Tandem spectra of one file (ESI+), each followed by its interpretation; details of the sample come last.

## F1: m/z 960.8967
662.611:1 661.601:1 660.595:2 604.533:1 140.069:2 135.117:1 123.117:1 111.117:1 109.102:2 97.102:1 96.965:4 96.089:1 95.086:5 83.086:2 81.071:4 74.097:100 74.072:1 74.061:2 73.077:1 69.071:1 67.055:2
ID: The ion is C61H118NO6+. RT = 1360 s CE 27.5.
Fragment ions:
  95.086 C7H11+

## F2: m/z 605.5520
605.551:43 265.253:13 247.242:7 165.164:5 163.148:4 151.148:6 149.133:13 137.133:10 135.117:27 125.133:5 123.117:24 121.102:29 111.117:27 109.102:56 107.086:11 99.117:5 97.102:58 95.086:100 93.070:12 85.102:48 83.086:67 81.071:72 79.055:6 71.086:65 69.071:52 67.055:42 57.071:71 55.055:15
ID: The ion is C39H73O4+. Likely class: Glycerolipids. RT = 1361 s CE 27.5.
Fragment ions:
  55.055 C4H7+
  57.071 C4H9+
  67.055 C5H7+
  69.071 C5H9+
  71.086 C5H11+
  79.055 C6H7+
  81.071 C6H9+
  83.086 C6H11+
  85.102 C6H13+
  93.070 C7H9+
  95.086 C7H11+
  97.102 C7H13+
  99.117 C7H15+
  107.086 C8H11+
  109.102 C8H13+
  111.117 C8H15+
  125.133 C9H17+
  137.133 C10H17+
  149.133 C11H17+
  151.148 C11H19+
  163.148 C12H19+
  165.164 C12H21+
  247.242 C18H31+
  265.253 C18H33O+
  605.551 C39H73O4+ (precursor)

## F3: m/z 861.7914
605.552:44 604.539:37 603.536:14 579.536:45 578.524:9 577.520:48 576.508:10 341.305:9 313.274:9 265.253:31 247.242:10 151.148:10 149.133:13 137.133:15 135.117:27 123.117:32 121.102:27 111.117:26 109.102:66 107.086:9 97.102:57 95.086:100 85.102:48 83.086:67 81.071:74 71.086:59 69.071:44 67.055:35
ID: Likely formula C55H104O6 ([M+H]+, ion C55H105O6+). Likely class: Glycerolipids. RT = 1372 s CE 27.5.
Fragment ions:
  67.055 C5H7+
  69.071 C5H9+
  71.086 C5H11+
  81.071 C6H9+
  83.086 C6H11+
  85.102 C6H13+
  95.086 C7H11+
  97.102 C7H13+
  107.086 C8H11+
  109.102 C8H13+
  111.117 C8H15+
  137.133 C10H17+
  149.133 C11H17+
  151.148 C11H19+
  247.242 C18H31+
  265.253 C18H33O+
  341.305 C21H41O3+
  577.520 C37H69O4+
  579.536 C37H71O4+
  603.536 C39H71O4+
  605.552 C39H73O4+

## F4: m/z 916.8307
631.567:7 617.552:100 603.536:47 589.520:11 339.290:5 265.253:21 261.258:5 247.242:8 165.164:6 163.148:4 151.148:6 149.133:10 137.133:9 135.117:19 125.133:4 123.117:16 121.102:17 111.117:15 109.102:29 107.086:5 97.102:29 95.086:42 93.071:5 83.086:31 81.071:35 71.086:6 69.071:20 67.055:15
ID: Likely formula C58H106O6 ([M+NH4]+, ion C58H110NO6+). Likely class: Glycerolipids. RT = 1375 s CE 27.5.
Fragment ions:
  67.055 C5H7+
  69.071 C5H9+
  71.086 C5H11+
  81.071 C6H9+
  83.086 C6H11+
  93.071 C7H9+
  95.086 C7H11+
  97.102 C7H13+
  107.086 C8H11+
  109.102 C8H13+
  111.117 C8H15+
  137.133 C10H17+
  149.133 C11H17+
  151.148 C11H19+
  163.148 C12H19+
  165.164 C12H21+
  247.242 C18H31+
  261.258 C19H33+
  265.253 C18H33O+
  589.520 C38H69O4+
  603.536 C39H71O4+
  617.552 C40H73O4+
  631.567 C41H75O4+

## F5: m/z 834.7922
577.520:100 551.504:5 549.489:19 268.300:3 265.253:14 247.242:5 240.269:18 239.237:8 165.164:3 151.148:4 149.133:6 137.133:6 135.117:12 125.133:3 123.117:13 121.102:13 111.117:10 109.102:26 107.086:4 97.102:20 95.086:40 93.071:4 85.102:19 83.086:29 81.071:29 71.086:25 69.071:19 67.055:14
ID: Likely formula C53H100O5 ([M+NH4]+, ion C53H104NO5+). Likely class: Glycerolipids. RT = 1377 s CE 27.5.
Fragment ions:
  67.055 C5H7+
  69.071 C5H9+
  71.086 C5H11+
  81.071 C6H9+
  83.086 C6H11+
  85.102 C6H13+
  95.086 C7H11+
  97.102 C7H13+
  109.102 C8H13+
  111.117 C8H15+
  137.133 C10H17+
  149.133 C11H17+
  239.237 C16H31O+
  240.269 C16H34N+
  247.242 C18H31+
  265.253 C18H33O+
  549.489 C35H65O4+
  551.504 C35H67O4+
  577.520 C37H69O4+

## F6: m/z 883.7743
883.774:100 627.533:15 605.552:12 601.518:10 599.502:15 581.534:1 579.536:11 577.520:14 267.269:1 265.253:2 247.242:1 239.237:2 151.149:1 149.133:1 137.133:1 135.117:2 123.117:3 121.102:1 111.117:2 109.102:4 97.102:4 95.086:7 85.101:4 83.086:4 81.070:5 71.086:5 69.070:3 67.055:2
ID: Likely formula C55H104O6 ([M+Na]+, ion C55H104NaO6+). Likely class: Glycerolipids. RT = 1380 s CE 27.5.
Fragment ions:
  67.055 C5H7+
  69.070 C5H9+
  71.086 C5H11+
  81.070 C6H9+
  83.086 C6H11+
  85.101 C6H13+
  95.086 C7H11+
  97.102 C7H13+
  109.102 C8H13+
  111.117 C8H15+
  137.133 C10H17+
  149.133 C11H17+
  151.149 C11H19+
  239.237 C16H31O+
  247.242 C18H31+
  265.253 C18H33O+
  267.269 C18H35O+
  599.502 C37H68NaO4+
  601.518 C37H70NaO4+
  627.533 C39H72NaO4+
  883.774 C55H104NaO6+ (precursor)

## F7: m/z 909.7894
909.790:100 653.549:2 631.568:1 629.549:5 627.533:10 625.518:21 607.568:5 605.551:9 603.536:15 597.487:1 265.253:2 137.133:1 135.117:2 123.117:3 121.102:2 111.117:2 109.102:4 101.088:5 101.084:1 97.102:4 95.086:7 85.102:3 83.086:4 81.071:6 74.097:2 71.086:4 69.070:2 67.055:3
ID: Likely formula C57H106O6 ([M+Na]+, ion C57H106NaO6+). Likely class: Glycerolipids. RT = 1386 s CE 27.5.
Fragment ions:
  67.055 C5H7+
  69.070 C5H9+
  71.086 C5H11+
  81.071 C6H9+
  83.086 C6H11+
  85.102 C6H13+
  95.086 C7H11+
  97.102 C7H13+
  109.102 C8H13+
  111.117 C8H15+
  137.133 C10H17+
  265.253 C18H33O+
  597.487 C37H66NaO4+
  625.518 C39H70NaO4+
  627.533 C39H72NaO4+
  629.549 C39H74NaO4+
  653.549 C41H74NaO4+
  909.790 C57H106NaO6+ (precursor)

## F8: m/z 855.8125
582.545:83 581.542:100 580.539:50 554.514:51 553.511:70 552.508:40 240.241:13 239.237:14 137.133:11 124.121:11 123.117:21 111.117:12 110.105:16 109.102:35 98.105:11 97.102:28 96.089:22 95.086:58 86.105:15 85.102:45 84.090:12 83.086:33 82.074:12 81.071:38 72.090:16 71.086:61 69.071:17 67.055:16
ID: The ion is C52H107N2O6+. This ion alone may not settle the call. RT = 1388 s CE 27.5.
Fragment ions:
  67.055 C5H7+
  69.071 C5H9+
  71.086 C5H11+
  81.071 C6H9+
  83.086 C6H11+
  85.102 C6H13+
  95.086 C7H11+
  97.102 C7H13+
  109.102 C8H13+
  111.117 C8H15+
  137.133 C10H17+
  239.237 C16H31O+

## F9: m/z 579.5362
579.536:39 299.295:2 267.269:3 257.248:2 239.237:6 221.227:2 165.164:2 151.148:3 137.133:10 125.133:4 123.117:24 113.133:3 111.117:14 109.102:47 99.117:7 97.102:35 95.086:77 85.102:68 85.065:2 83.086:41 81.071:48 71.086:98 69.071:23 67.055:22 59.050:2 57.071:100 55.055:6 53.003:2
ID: The ion is C37H71O4+. Likely class: Glycerolipids. RT = 1391 s CE 27.5.
Fragment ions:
  55.055 C4H7+
  57.071 C4H9+
  67.055 C5H7+
  69.071 C5H9+
  71.086 C5H11+
  81.071 C6H9+
  83.086 C6H11+
  85.102 C6H13+
  95.086 C7H11+
  97.102 C7H13+
  99.117 C7H15+
  109.102 C8H13+
  111.117 C8H15+
  137.133 C10H17+
  239.237 C16H31O+
  579.536 C37H71O4+ (precursor)

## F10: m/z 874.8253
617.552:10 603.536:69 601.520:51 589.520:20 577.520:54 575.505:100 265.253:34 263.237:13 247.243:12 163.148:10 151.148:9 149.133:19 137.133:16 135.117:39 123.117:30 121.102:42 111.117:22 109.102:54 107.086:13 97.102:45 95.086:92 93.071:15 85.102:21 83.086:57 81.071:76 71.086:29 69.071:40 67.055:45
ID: The ion is C56H108NO5+. This ion alone may not settle the call. RT = 1392 s CE 27.5.
Fragment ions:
  67.055 C5H7+
  69.071 C5H9+
  71.086 C5H11+
  81.071 C6H9+
  83.086 C6H11+
  85.102 C6H13+
  93.071 C7H9+
  95.086 C7H11+
  97.102 C7H13+
  107.086 C8H11+
  109.102 C8H13+
  111.117 C8H15+
  137.133 C10H17+
  149.133 C11H17+
  151.148 C11H19+
  163.148 C12H19+
  247.243 C18H31+
  263.237 C18H31O+
  265.253 C18H33O+
  575.505 C37H67O4+
  577.520 C37H69O4+
  589.520 C38H69O4+
  603.536 C39H71O4+
  617.552 C40H73O4+

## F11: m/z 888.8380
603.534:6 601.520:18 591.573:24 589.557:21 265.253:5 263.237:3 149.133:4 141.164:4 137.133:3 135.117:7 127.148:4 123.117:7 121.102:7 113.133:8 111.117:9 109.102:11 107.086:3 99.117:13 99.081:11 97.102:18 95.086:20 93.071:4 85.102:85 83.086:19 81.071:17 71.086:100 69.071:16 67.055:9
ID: Tentative composition C57H110NO5+. RT = 1396 s CE 27.5.
Fragment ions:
  67.055 C5H7+
  69.071 C5H9+
  71.086 C5H11+
  81.071 C6H9+
  83.086 C6H11+
  85.102 C6H13+
  95.086 C7H11+
  97.102 C7H13+
  99.081 C6H11O+
  99.117 C7H15+
  109.102 C8H13+
  111.117 C8H15+
  113.133 C8H17+
  127.148 C9H19+
  265.253 C18H33O+
  589.557 C39H73O3+
  591.573 C39H75O3+

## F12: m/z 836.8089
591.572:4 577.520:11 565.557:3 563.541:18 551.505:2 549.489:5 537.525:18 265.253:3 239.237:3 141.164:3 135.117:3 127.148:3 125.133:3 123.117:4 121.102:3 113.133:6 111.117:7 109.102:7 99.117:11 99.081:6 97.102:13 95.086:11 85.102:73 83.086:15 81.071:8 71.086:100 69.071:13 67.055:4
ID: Likely formula C53H102O5 ([M+NH4]+, ion C53H106NO5+). Likely class: Glycerolipids. RT = 1398 s CE 27.5.
Fragment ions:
  69.071 C5H9+
  71.086 C5H11+
  81.071 C6H9+
  83.086 C6H11+
  85.102 C6H13+
  95.086 C7H11+
  97.102 C7H13+
  99.081 C6H11O+
  99.117 C7H15+
  109.102 C8H13+
  111.117 C8H15+
  113.133 C8H17+
  537.525 C35H69O3+
  563.541 C37H71O3+

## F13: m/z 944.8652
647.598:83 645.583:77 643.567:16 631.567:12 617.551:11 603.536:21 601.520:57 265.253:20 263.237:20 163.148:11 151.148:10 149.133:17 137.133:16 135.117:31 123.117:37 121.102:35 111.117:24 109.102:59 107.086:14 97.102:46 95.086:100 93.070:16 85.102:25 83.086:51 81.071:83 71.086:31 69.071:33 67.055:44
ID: Level 3: TG 57:3 | C60H110O6 | [M+NH4]+. Sum composition; the individual chains are not resolved. RT = 1398 s CE 27.5.
Fragment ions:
  67.055 C5H7+
  69.071 C5H9+
  71.086 C5H11+
  81.071 C6H9+
  83.086 C6H11+
  85.102 C6H13+
  93.070 C7H9+
  95.086 C7H11+
  97.102 C7H13+
  107.086 C8H11+
  109.102 C8H13+
  111.117 C8H15+
  137.133 C10H17+
  149.133 C11H17+
  151.148 C11H19+
  163.148 C12H19+
  263.237 C18H31O+
  265.253 C18H33O+
  601.520 C39H69O4+
  603.536 C39H71O4+
  617.551 C40H73O4+
  643.567 C42H75O4+
  645.583 C42H77O4+
  647.598 C42H79O4+

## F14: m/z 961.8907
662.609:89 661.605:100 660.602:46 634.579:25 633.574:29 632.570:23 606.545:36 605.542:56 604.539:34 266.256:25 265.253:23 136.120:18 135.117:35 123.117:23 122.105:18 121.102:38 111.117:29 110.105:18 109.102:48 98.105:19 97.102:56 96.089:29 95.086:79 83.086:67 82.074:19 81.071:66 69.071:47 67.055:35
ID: The ion is C60H117N2O6+. This ion alone may not settle the call. RT = 1398 s CE 27.5.
Fragment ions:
  67.055 C5H7+
  69.071 C5H9+
  81.071 C6H9+
  83.086 C6H11+
  95.086 C7H11+
  97.102 C7H13+
  109.102 C8H13+
  111.117 C8H15+
  265.253 C18H33O+
  605.542 C38H71NO4+•
  633.574 C40H75NO4+•
  634.579 C40H76NO4+
  661.605 C42H79NO4+•

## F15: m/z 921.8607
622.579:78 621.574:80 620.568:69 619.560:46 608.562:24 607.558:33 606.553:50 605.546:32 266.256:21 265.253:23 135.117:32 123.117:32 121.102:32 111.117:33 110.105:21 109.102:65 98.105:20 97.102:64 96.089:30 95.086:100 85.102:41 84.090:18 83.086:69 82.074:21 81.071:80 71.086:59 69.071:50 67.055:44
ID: The ion is C57H113N2O6+. This ion alone may not settle the call. RT = 1399 s CE 27.5.
Fragment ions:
  67.055 C5H7+
  69.071 C5H9+
  71.086 C5H11+
  81.071 C6H9+
  83.086 C6H11+
  85.102 C6H13+
  95.086 C7H11+
  97.102 C7H13+
  109.102 C8H13+
  111.117 C8H15+
  265.253 C18H33O+
  622.579 C39H76NO4+

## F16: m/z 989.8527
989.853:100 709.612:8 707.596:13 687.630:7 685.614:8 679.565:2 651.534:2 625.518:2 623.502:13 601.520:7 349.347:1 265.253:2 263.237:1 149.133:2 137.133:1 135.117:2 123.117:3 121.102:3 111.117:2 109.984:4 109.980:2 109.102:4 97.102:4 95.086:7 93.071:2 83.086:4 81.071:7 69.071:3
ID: Likely formula C63H114O6 ([M+Na]+, ion C63H114NaO6+). Likely class: Glycerolipids. RT = 1400 s CE 27.5.
Fragment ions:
  69.071 C5H9+
  81.071 C6H9+
  83.086 C6H11+
  93.071 C7H9+
  95.086 C7H11+
  97.102 C7H13+
  109.102 C8H13+
  111.117 C8H15+
  137.133 C10H17+
  149.133 C11H17+
  263.237 C18H31O+
  265.253 C18H33O+
  623.502 C39H68NaO4+
  625.518 C39H70NaO4+
  651.534 C41H72NaO4+
  679.565 C43H76NaO4+
  685.614 C43H82NaO4+
  707.596 C45H80NaO4+
  709.612 C45H82NaO4+
  989.853 C63H114NaO6+ (precursor)

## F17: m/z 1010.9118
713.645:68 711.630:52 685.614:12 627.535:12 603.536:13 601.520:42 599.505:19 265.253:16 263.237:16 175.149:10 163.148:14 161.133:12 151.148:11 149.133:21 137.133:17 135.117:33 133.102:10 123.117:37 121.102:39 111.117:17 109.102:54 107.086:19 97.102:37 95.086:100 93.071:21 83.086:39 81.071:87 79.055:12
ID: [M+NH4]+ of TG 62:5, C65H116O6 (rule-based lipid annotation). RT = 1401 s CE 27.5.
Fragment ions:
  79.055 C6H7+
  81.071 C6H9+
  83.086 C6H11+
  93.071 C7H9+
  95.086 C7H11+
  97.102 C7H13+
  107.086 C8H11+
  109.102 C8H13+
  111.117 C8H15+
  133.102 C10H13+
  137.133 C10H17+
  149.133 C11H17+
  151.148 C11H19+
  161.133 C12H17+
  163.148 C12H19+
  175.149 C13H19+
  263.237 C18H31O+
  265.253 C18H33O+
  599.505 C39H67O4+
  601.520 C39H69O4+
  603.536 C39H71O4+
  711.630 C47H83O4+
  713.645 C47H85O4+

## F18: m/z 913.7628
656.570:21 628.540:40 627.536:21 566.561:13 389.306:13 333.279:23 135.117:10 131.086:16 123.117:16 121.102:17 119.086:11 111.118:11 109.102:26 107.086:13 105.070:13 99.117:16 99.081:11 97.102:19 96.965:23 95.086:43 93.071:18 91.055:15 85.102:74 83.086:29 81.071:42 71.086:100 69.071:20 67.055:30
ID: Tentative composition C56H106KO6+. RT = 1403 s CE 27.5.
Fragment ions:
  67.055 C5H7+
  69.071 C5H9+
  71.086 C5H11+
  81.071 C6H9+
  83.086 C6H11+
  85.102 C6H13+
  91.055 C7H7+
  93.071 C7H9+
  95.086 C7H11+
  97.102 C7H13+
  99.081 C6H11O+
  99.117 C7H15+
  105.070 C8H9+
  107.086 C8H11+
  109.102 C8H13+
  111.118 C8H15+
  119.086 C9H11+
  131.086 C10H11+
  389.306 C25H41O3+

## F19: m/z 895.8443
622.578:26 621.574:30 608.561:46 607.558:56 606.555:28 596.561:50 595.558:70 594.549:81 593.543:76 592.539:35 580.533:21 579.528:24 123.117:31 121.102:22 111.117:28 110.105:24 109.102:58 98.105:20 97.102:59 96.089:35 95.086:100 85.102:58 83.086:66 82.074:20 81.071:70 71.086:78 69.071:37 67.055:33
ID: The ion is C55H111N2O6+. This ion alone may not settle the call. RT = 1407 s CE 27.5.
Fragment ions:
  67.055 C5H7+
  69.071 C5H9+
  71.086 C5H11+
  81.071 C6H9+
  83.086 C6H11+
  85.102 C6H13+
  95.086 C7H11+
  97.102 C7H13+
  109.102 C8H13+
  111.117 C8H15+
  580.533 C36H70NO4+
  594.549 C37H72NO4+
  622.578 C39H76NO4+

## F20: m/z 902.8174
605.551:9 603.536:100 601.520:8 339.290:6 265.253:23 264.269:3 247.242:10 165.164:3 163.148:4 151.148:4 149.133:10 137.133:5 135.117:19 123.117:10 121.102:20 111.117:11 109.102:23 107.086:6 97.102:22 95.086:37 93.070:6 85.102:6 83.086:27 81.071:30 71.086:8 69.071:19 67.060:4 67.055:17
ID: Likely formula C57H104O6 ([M+NH4]+, ion C57H108NO6+). Likely class: Glycerolipids. RT = 1407 s CE 27.5.
Fragment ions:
  67.055 C5H7+
  69.071 C5H9+
  71.086 C5H11+
  81.071 C6H9+
  83.086 C6H11+
  85.102 C6H13+
  93.070 C7H9+
  95.086 C7H11+
  97.102 C7H13+
  107.086 C8H11+
  109.102 C8H13+
  111.117 C8H15+
  137.133 C10H17+
  149.133 C11H17+
  151.148 C11H19+
  163.148 C12H19+
  247.242 C18H31+
  265.253 C18H33O+
  339.290 C21H39O3+
  601.520 C39H69O4+
  603.536 C39H71O4+

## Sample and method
Organism or sample type: Homo sapiens
Instrument: Thermo Q Exactive Orbitrap
Preparation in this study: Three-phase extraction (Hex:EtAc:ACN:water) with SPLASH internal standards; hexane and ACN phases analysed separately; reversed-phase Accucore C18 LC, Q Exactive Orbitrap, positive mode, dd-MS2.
Material: adipose tissue
Extract: hexane phase (neutral lipids)
Clinical group: healthy
This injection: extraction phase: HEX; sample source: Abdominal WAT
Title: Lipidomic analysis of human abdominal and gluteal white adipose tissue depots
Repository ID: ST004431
